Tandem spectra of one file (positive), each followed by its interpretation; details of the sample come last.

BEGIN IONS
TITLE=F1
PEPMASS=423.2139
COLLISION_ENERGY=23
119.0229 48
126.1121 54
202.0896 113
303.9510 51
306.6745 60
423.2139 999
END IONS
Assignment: Not annotated. It comes off at 26.0 min.

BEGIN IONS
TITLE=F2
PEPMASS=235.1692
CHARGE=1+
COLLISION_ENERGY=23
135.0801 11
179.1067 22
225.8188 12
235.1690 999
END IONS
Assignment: Ion formula C15H23O2+; adduct and structure open. Confidence 0.99. It comes off at 26.2 min.
Annotated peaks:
  235.1690 = precursor
  179.1067 = C11H15O2+ loss of C4H8
  135.0801 = C9H11O+

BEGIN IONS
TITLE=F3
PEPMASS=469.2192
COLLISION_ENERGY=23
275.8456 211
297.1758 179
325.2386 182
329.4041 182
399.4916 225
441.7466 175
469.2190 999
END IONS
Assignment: Not annotated. It comes off at 24.1 min.

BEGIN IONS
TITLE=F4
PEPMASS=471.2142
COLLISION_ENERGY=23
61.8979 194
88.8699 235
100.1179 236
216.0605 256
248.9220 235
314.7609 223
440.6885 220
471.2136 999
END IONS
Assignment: Not annotated. It comes off at 23.8 min.

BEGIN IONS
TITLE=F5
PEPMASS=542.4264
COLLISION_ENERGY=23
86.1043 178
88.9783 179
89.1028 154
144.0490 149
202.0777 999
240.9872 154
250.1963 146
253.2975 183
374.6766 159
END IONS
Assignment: Unassigned. It comes off at 25.6 min.

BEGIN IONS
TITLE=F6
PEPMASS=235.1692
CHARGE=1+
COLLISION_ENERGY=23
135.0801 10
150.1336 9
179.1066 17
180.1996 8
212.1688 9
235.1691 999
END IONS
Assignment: Ion formula C15H23O2+; adduct and structure open. Confidence 0.95. It comes off at 25.9 min.
Annotated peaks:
  235.1691 = precursor
  179.1066 = C11H15O2+ loss of C4H8
  135.0801 = C9H11O+

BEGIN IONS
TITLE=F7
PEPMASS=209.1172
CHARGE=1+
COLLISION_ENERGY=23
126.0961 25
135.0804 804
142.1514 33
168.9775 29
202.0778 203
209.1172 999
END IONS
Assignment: Ion formula C12H17O3+; adduct and structure open. Confidence 0.93. It comes off at 24.1 min.
Structure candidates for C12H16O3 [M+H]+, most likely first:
  ethyl 2-(4-methoxyphenyl)propanoate, CCOC(=O)C(C)c1ccc(OC)cc1 0.10
  other 0.90
Annotated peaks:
  209.1172 = precursor
  135.0804 = C9H11O+ loss of C3H6O2

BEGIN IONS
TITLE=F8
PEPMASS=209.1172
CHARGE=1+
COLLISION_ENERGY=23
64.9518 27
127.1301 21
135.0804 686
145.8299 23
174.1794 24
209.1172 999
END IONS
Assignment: Ion formula C12H17O3+; adduct and structure open. Confidence 0.97. It comes off at 24.8 min.
Structure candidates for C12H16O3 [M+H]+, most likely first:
  ethyl 2-(4-methoxyphenyl)propanoate, CCOC(=O)C(C)c1ccc(OC)cc1 0.15
  other 0.85
Annotated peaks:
  209.1172 = precursor
  135.0804 = C9H11O+ loss of C3H6O2

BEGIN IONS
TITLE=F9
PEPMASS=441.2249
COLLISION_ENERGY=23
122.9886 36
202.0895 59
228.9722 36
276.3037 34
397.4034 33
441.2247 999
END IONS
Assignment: No annotation. It comes off at 26.0 min.

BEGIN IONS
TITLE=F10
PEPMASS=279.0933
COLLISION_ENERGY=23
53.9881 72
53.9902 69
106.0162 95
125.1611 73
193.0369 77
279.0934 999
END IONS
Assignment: Unassigned. It comes off at 25.8 min.

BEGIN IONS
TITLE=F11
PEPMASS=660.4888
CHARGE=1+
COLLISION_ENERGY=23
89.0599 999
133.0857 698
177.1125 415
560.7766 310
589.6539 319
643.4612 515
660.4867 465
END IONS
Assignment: Likely formula C32H66O12 ([M+NH4]+, ion C32H70NO12+). Class: Organooxygen compounds. Confidence 0.94. It comes off at 26.5 min.
Structure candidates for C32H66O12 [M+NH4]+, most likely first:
  CCCCCCCCCCOCCOCCOCCOCCOCCOCCOCCOCCOCCOCCOCCO 0.44
  other 0.56
Annotated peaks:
  660.4867 = precursor
  643.4612 = C32H67O12+ loss of NH3
  177.1125 = C8H17O4+
  133.0857 = C6H13O3+
  89.0599 = C4H9O2+

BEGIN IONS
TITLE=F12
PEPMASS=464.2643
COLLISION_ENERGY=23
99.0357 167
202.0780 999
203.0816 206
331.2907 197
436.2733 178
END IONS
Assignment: No annotation. It comes off at 24.9 min.

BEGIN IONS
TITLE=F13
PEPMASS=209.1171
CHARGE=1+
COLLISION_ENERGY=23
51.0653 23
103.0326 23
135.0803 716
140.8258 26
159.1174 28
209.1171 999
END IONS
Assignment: Ion formula C12H17O3+; adduct and structure open. Confidence 0.99. It comes off at 23.7 min.
Annotated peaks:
  209.1171 = precursor
  135.0803 = C9H11O+ loss of C3H6O2

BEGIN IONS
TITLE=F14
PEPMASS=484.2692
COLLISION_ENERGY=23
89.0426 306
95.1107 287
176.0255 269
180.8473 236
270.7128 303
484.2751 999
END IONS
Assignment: Not annotated. It comes off at 26.0 min.

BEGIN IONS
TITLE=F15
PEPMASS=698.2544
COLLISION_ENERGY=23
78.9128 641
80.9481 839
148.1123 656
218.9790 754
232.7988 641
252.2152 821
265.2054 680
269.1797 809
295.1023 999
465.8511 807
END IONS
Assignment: Unassigned. It comes off at 24.8 min.

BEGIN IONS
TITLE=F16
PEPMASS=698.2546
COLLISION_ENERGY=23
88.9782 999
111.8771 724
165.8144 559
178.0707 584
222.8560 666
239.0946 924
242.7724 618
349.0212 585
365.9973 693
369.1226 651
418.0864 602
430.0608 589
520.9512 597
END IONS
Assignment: Not annotated. It comes off at 25.7 min.

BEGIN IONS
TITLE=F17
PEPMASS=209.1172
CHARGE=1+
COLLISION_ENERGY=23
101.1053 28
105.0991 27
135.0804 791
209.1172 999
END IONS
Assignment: Ion formula C12H17O3+; adduct and structure open. Confidence 0.98. It comes off at 24.6 min.
Annotated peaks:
  209.1172 = precursor
  135.0804 = C9H11O+ loss of C3H6O2

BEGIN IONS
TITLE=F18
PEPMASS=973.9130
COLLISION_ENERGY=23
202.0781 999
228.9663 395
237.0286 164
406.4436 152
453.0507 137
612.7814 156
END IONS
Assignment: Unknown. It comes off at 25.4 min.

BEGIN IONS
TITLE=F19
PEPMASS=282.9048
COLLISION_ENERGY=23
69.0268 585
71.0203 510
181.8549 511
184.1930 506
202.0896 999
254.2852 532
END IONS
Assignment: Unassigned. It comes off at 24.5 min.

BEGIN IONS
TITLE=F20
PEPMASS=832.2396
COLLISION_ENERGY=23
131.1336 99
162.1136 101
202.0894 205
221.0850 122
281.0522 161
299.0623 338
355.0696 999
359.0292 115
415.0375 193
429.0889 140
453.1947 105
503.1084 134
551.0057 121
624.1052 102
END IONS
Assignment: Unassigned. It comes off at 24.1 min.

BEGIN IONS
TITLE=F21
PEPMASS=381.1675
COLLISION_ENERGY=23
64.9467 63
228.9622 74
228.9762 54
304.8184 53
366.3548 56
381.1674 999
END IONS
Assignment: No confident match or formula. It comes off at 24.0 min.

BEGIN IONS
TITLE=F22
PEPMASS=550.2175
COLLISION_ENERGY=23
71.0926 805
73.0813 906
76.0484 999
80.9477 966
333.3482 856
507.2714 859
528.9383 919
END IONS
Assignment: No annotation. It comes off at 23.8 min.

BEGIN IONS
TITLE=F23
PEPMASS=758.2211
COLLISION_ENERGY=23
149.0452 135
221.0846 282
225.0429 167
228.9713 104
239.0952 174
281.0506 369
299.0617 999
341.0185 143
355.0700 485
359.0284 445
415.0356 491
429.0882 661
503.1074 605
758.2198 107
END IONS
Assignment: No annotation. It comes off at 26.3 min.

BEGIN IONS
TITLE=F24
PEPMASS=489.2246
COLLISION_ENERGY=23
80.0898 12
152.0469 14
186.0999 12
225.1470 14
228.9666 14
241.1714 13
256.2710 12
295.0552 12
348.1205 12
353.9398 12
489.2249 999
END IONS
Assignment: Unknown. It comes off at 26.5 min.

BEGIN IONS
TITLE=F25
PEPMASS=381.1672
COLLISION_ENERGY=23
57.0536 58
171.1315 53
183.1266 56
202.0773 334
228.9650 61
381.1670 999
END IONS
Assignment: Unassigned. It comes off at 24.4 min.

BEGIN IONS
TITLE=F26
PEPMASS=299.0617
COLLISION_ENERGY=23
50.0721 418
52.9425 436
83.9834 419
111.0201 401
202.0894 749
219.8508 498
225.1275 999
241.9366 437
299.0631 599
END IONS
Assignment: No annotation. It comes off at 24.7 min.

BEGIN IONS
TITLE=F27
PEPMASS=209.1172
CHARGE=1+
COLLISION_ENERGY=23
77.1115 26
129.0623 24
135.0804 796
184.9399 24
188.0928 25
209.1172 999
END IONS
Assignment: Ion formula C12H17O3+; adduct and structure open. Confidence 0.99. It comes off at 25.9 min.
Annotated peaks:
  209.1172 = precursor
  135.0804 = C9H11O+ loss of C3H6O2

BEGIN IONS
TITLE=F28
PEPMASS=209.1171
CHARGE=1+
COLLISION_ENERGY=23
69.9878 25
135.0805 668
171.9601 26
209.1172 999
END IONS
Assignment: Ion formula C12H17O3+; adduct and structure open. Confidence 0.98. It comes off at 25.4 min.
Structure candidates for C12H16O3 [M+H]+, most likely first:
  ethyl 2-(4-methoxyphenyl)propanoate, CCOC(=O)C(C)c1ccc(OC)cc1 0.10
  other 0.90
Annotated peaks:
  209.1172 = precursor
  135.0805 = C9H11O+ loss of C3H6O2

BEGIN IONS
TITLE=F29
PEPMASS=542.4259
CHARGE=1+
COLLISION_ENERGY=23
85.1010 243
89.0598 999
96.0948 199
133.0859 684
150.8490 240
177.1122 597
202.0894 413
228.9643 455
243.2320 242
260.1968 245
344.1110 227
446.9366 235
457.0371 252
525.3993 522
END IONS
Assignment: Likely formula C27H56O9 ([M+NH4]+, ion C27H60NO9+). Class: Organooxygen compounds. Confidence 0.92. It comes off at 26.5 min.
Structure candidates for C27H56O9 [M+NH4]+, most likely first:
  CCCCCCCCCCCOCCOCCOCCOCCOCCOCCOCCOCCO 0.34
  other 0.66
Annotated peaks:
  525.3993 = C27H57O9+ loss of NH3
  243.2320 = C15H31O2+
  177.1122 = C8H17O4+
  133.0859 = C6H13O3+
  89.0598 = C4H9O2+
  85.1010 = C6H13+

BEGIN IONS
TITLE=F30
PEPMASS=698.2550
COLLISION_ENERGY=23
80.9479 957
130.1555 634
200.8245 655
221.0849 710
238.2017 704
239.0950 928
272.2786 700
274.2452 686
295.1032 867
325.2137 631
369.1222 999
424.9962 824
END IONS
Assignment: Unassigned. It comes off at 23.8 min.

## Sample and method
Organism or sample type: Homo sapiens
Acquired on: Thermo Orbitrap Exploris 240
Study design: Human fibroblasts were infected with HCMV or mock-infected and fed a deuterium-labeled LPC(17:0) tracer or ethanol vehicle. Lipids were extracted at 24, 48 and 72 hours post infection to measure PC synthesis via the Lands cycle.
Run details: strain: HFF-hTERT fibroblasts; treatment: HCMV infection (TB40/E-GFP); material: cultured fibroblast cells; time: 48 hours post infection; chromatography: Reversed phase; Phenomenex Kinetex C18 (100 x 2.1mm,2.6um)
Dataset: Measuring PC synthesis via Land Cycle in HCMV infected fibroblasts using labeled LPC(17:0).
